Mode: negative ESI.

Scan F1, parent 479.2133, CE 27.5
59.014/46 <C2H3O2->
61.988/8
71.014/26 <C3H3O2->
73.029/4
83.014/4
85.030/12 <C4H5O2->
89.024/20 <C3H5O3->
101.024/19 <C4H5O3->
113.024/9 <C5H5O3->
119.035/5 <C4H7O4->
125.025/10 <C6H5O3->
149.045/4
155.108/5 <C9H15O2->
167.108/13 <C10H15O2->
169.014/13 <C7H5O5->
185.118/6 <C10H17O3->
191.020/4 <C6H7O7->
199.098/4
261.134/3
289.072/6
316.023/5
317.030/4
347.171/100 <C16H27O8->
348.174/6
435.187/12 <C19H31O11- (C2H4O lost)>
441.083/6
461.070/4
479.212/39 <precursor>
Annotation: Ion C21H35O12-, likely [M-H]- of C21H36O12; structure open. Estimated probability 0.96.

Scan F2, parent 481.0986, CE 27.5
57.034/18 <C3H5O->
59.014/10 <C2H3O2->
61.988/15
83.014/9 <C4H3O2->
107.014/8
123.009/8
124.017/8
125.024/100 <C6H5O3->
137.024/19 <C7H5O3->
139.040/8 <C7H7O3->
151.004/33
152.012/11 <C7H4O4-•>
153.019/21 <C7H5O4->
165.019/24 <C8H5O4->
167.035/25 <C8H7O4->
178.999/38
191.035/15 <C10H7O4->
193.014/99 <C9H5O5->
233.045/10 <C12H9O5->
255.031/13
275.056/10 <C14H11O6->
283.025/48
301.035/13
333.154/8
355.067/48 <C15H15O10->
463.088/78 <C21H19O12- (H2O lost)>
464.092/7
481.099/92 <precursor>
Annotation: Ion formula C21H21O13-; adduct and structure open. Class: Flavonoids. Estimated probability 1.00.

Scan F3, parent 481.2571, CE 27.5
78.959/47 <O3P->
96.970/4 <H2O4P->
152.996/88 <C3H6O5P->
171.006/14 <C3H8O6P->
227.032/7 <C6H12O7P->
245.043/62 <C6H14O8P->
253.217/41 <C16H29O2->
254.221/2
481.257/100 <precursor>
Annotation: [M-H]- of LPG 16:1, C22H43O9P (rule-based lipid annotation).

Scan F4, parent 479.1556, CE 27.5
59.014/64 <C2H3O2->
61.988/19
69.034/3 <C4H5O->
71.014/7 <C3H3O2->
73.029/3 <C3H5O2->
83.014/2
85.030/1
89.024/5 <C3H5O3->
95.014/2
97.029/2
101.024/5 <C4H5O3->
113.025/3 <C5H5O3->
119.035/2
123.009/7
124.017/19 <C6H4O3-•>
125.025/58 <C6H5O3->
137.024/3 <C7H5O3->
149.996/35
151.003/2
161.046/1
168.006/57 <C7H4O5-•>
169.014/5 <C7H5O5->
313.057/2
316.021/2
325.035/2
331.067/5 <C13H15O10->
461.144/2
479.156/100 <precursor>
Annotation: Ion formula C23H27O11-; adduct and structure open. Estimated probability 0.99.

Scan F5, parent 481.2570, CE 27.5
78.959/39 <O3P->
96.970/3
152.996/56 <C3H6O5P->
171.006/16 <C3H8O6P->
227.032/3
245.043/100 <C6H14O8P->
253.217/69 <C16H29O2->
254.220/3
481.257/58 <precursor>
Annotation: [M-H]- of LPG 16:1, C22H43O9P (rule-based lipid annotation).

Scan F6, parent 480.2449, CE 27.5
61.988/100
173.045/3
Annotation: Level 4: C21H38NO11-.

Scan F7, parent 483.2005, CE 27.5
59.014/20 <C2H3O2->
61.988/30
71.014/20 <C3H3O2->
73.029/9 <C3H5O2->
78.959/3
85.029/9 <C4H5O2->
87.009/5 <C3H3O3->
89.025/7 <C3H5O3->
93.035/5 <C6H5O->
96.960/4
99.009/8 <C4H3O3->
101.024/15 <C4H5O3->
109.029/3
113.024/11 <C5H5O3->
125.024/4
135.082/6 <C9H11O->
143.046/3
161.046/7 <C6H9O5->
163.040/3
173.045/12 <C7H9O5->
191.056/3
285.040/3
309.207/5 <C18H29O4->
313.056/8
315.181/5 <C16H27O6->
337.093/5
447.223/100 <C21H35O10- (HCl lost)>
448.227/10
Annotation: Ion formula C21H36ClO10-; adduct and structure open. Estimated probability 0.99.

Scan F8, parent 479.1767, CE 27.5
57.034/5 <C3H5O->
59.014/100 <C2H3O2->
61.988/37
71.014/44 <C3H3O2->
73.029/32 <C3H5O2->
83.014/7 <C4H3O2->
85.030/12 <C4H5O2->
89.025/36 <C3H5O3->
99.009/64 <C4H3O3->
101.024/26 <C4H5O3->
113.025/30 <C5H5O3->
119.035/8 <C4H7O4->
125.024/7 <C6H5O3->
131.035/8 <C5H7O4->
149.046/24 <C5H9O5->
161.046/9 <C6H9O5->
191.056/26 <C7H11O6->
203.057/11 <C8H11O6->
286.038/13
287.042/9 <C11H11O9->
288.044/6
300.059/5
301.061/14
302.064/6
303.065/7
316.049/6
393.176/20 <C17H29O10- (C3H2O3 lost)>
435.187/59 <C19H31O11- (CO2 lost)>
Annotation: Ion formula C20H31O13-; adduct and structure open. Estimated probability 0.99.

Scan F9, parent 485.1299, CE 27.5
59.014/6 <C2H3O2->
67.019/3
71.014/6 <C3H3O2->
80.965/5
85.029/9 <C4H5O2->
87.045/3
89.024/2
93.035/23 <C6H5O->
96.960/4
97.030/3
109.029/4
111.009/2
111.045/7 <C6H7O2->
121.030/2
131.034/4 <C5H7O4->
135.045/65 <C8H7O2->
137.024/5 <C7H5O3->
155.035/7 <C7H7O4->
159.030/2
161.024/3
163.040/2
173.045/100 <C7H9O5->
174.049/4
179.035/69 <C9H7O4->
180.039/2
191.056/56 <C7H11O6->
353.087/87 <C16H17O9->
354.091/5
Annotation: Ion C21H25O13-, likely [M-H]- of C21H26O13; structure open. Class: Organooxygen compounds. Estimated probability 0.98.

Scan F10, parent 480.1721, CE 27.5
59.014/39 <C2H3O2->
61.988/100
71.014/4
85.030/2
101.024/3
161.045/2
331.176/5 <C16H27O7->
373.187/4 <C18H29O8->
Annotation: Formula only (level 4): ion C19H30NO13-; adduct uncertain.

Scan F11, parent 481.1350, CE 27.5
57.035/4 <C3H5O->
59.014/9 <C2H3O2->
71.014/5 <C3H3O2->
85.066/13 <C5H9O->
87.009/28 <C3H3O3->
107.014/5
109.030/4
113.024/4
113.061/15 <C6H9O2->
115.040/35 <C5H7O3->
125.024/22 <C6H5O3->
137.024/6 <C7H5O3->
147.009/4
151.004/22
153.019/12 <C7H5O4->
157.050/5 <C7H9O4->
169.014/5 <C7H5O5->
175.004/22
175.026/10 <C6H7O6->
175.061/100 <C7H11O5->
178.999/9
181.014/5 <C8H5O5->
193.014/46 <C9H5O5->
301.035/8 <C15H9O7->
319.046/21 <C15H11O8->
341.050/8
421.207/7
463.089/9
Annotation: Ion formula probably C22H25O12-. Estimated probability 0.84.

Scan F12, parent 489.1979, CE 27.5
57.035/2
59.014/9 <C2H3O2->
61.988/2
71.014/4 <C3H3O2->
73.029/5 <C3H5O2->
89.024/7 <C3H5O3->
95.050/3
101.024/3
116.929/12
131.035/2
149.046/16 <C5H9O5->
163.113/6 <C11H15O->
181.123/22 <C11H17O2->
225.113/100 <C12H17O4->
226.117/3
357.155/43 <C17H25O8->
489.197/43 <precursor>
Annotation: Ion formula C22H33O12-; adduct and structure open. Estimated probability 0.99.

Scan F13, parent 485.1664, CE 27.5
59.014/4
81.034/2
123.082/2
125.025/4
125.061/3
165.092/19 <C10H13O2->
209.082/100 <C11H13O4->
210.085/4
371.134/12 <C17H23O9->
Annotation: Ion C22H29O12-, likely [M-H]- of C22H30O12; structure open. Class: Organooxygen compounds. Estimated probability 0.96.

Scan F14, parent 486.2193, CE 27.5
59.014/8 <C2H3O2->
61.988/100
87.009/2
308.073/2
Annotation: Precursor ion composition C19H36NO13-; no structure assigned.

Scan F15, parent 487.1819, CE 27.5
59.014/8 <C2H3O2->
61.988/3
71.014/5 <C3H3O2->
73.029/5 <C3H5O2->
85.029/2
87.009/6 <C3H3O3->
89.025/21 <C3H5O3->
114.934/10
131.035/8 <C5H7O4->
133.102/2
135.118/19 <C10H15->
149.046/62 <C5H9O5->
161.097/5 <C11H13O->
179.108/100 <C11H15O2->
180.111/3
183.030/3
205.087/2
209.082/3
223.098/36 <C12H15O4->
337.128/2
355.139/35 <C17H23O8->
356.143/2
487.182/65 <precursor>
Annotation: Ion formula C22H31O12-; adduct and structure open. Estimated probability 0.98.

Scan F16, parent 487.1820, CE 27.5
59.014/11 <C2H3O2->
61.988/6
71.014/7 <C3H3O2->
73.029/7 <C3H5O2->
85.029/5 <C4H5O2->
87.009/3
89.024/21 <C3H5O3->
96.960/4
129.020/4
131.035/7 <C5H7O4->
135.118/18 <C10H15->
149.046/86 <C5H9O5->
161.097/4 <C11H13O->
179.108/100 <C11H15O2->
180.111/5
223.098/33 <C12H15O4->
355.140/45 <C17H23O8->
356.142/2
487.182/62 <precursor>
Annotation: Ion formula C22H31O12-; adduct and structure open. Estimated probability 0.98.

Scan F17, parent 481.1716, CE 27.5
61.988/11
67.019/4 <C4H3O->
71.014/3
93.035/26 <C6H5O->
111.045/5 <C6H7O2->
134.037/17 <C8H6O2-•>
137.024/5 <C7H5O3->
155.035/4 <C7H7O4->
173.045/100 <C7H9O5->
174.049/2
178.027/4
307.118/10 <C16H19O6->
481.173/5 <precursor>
Annotation: Ion formula C23H29O11-; adduct and structure open. Estimated probability 0.99.

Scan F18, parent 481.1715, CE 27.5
59.014/4 <C2H3O2->
61.988/14
67.019/4 <C4H3O->
71.014/4 <C3H3O2->
93.035/26 <C6H5O->
111.045/5 <C6H7O2->
133.030/3
134.038/6
137.025/7 <C7H5O3->
155.035/5 <C7H7O4->
173.046/100 <C7H9O5->
174.049/2
177.020/4
178.027/9
233.082/15 <C13H13O4->
275.093/3
307.119/2
437.145/9 <C21H25O10- (C2H4O lost)>
481.171/4 <precursor>
Annotation: Ion formula C23H29O11-; adduct and structure open. Class: Organooxygen compounds. Estimated probability 0.99.

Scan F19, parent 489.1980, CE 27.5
57.034/2
59.014/9 <C2H3O2->
61.988/3
71.014/4
73.030/5 <C3H5O2->
85.030/2
89.024/7 <C3H5O3->
95.050/2
101.024/3
116.929/21
125.024/2
131.035/3
149.046/18 <C5H9O5->
163.113/7 <C11H15O->
181.123/23 <C11H17O2->
225.113/100 <C12H17O4->
226.117/4
357.155/43 <C17H25O8->
489.197/42 <precursor>
Annotation: Ion formula C22H33O12-; adduct and structure open. Estimated probability 0.99.

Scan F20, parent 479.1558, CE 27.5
59.014/12 <C2H3O2->
61.988/13
71.014/8 <C3H3O2->
89.024/9 <C3H5O3->
101.024/4
113.024/3
119.035/3
123.009/2
124.017/4
125.024/77 <C6H5O3->
168.006/7
169.014/100 <C7H5O5->
170.018/2
313.057/2
331.067/24 <C13H15O10->
479.155/46 <precursor>
Annotation: Ion formula C23H27O11-; adduct and structure open. Estimated probability 1.00.

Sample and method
Source given for the study: Biancaea decapetala
Instrument: Q Exactive
Dataset: Reference metabolome of Biancaea decapetala, several tissues, redundant spectra removed
